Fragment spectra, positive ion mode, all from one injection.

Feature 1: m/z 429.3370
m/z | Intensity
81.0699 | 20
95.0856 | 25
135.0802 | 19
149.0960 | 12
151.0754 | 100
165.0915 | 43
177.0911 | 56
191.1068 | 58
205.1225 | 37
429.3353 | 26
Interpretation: Composition C28H45O3+; not identified further. Likely class: Prenol lipids. (p = 0.99). Elutes at 8.5 min.
Chance of each structure: 13'-Carboxy-gamma-tocopherol, Cc1c(O)cc2c(c1C)OC(C)(CCCC(C)CCCC(C)CCCC(C)C(=O)O)CC2 as [M+H-H2O]+ 14% | CC(C)=CCCC(C)=CCCC(C)=CCCC(C)(O)CCc1cc(O)c(C)c(C)c1O as [M+H]+ 5% | CC(C)=CCCC(C)=CCCC(C)=CCCC(C)(O)CCc1c(C)c(O)cc(C)c1O as [M+H]+ 4% | none of these 77%
Annotated peaks: m/z 81.0699 C6H9+ | m/z 95.0856 C7H11+ | m/z 135.0802 C9H11O+ | m/z 149.0960 C10H13O+ | m/z 151.0754 C9H11O2+ | m/z 165.0915 C10H13O2+ | m/z 177.0911 C11H13O2+ | m/z 191.1068 C12H15O2+ | m/z 205.1225 C13H17O2+ | m/z 429.3353 precursor

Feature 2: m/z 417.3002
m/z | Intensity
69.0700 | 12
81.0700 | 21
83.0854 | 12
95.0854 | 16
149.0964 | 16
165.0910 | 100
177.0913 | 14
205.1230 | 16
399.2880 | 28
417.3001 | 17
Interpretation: Composition C26H41O4+; not identified further. (p = 1.00). Elutes at 8.5 min.
Annotated peaks: m/z 69.0700 C5H9+ | m/z 81.0700 C6H9+ | m/z 83.0854 C6H11+ | m/z 95.0854 C7H11+ | m/z 149.0964 C10H13O+ | m/z 165.0910 C10H13O2+ | m/z 177.0913 C11H13O2+ | m/z 205.1230 C13H17O2+ | m/z 399.2880 C26H39O3+ loss of H2O | m/z 417.3001 precursor

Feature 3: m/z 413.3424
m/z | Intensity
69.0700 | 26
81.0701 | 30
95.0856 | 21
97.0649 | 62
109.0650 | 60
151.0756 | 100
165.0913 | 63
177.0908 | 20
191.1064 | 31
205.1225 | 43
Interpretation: Tentative composition C28H45O2+. (p = 0.80). Elutes at 8.5 min.
Annotated peaks: m/z 69.0700 C5H9+ | m/z 81.0701 C6H9+ | m/z 95.0856 C7H11+ | m/z 97.0649 C6H9O+ | m/z 109.0650 C7H9O+ | m/z 151.0756 C9H11O2+ | m/z 165.0913 C10H13O2+ | m/z 177.0908 C11H13O2+ | m/z 191.1064 C12H15O2+ | m/z 205.1225 C13H17O2+

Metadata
Species: Mus musculus
MS platform: Q Exactive
Study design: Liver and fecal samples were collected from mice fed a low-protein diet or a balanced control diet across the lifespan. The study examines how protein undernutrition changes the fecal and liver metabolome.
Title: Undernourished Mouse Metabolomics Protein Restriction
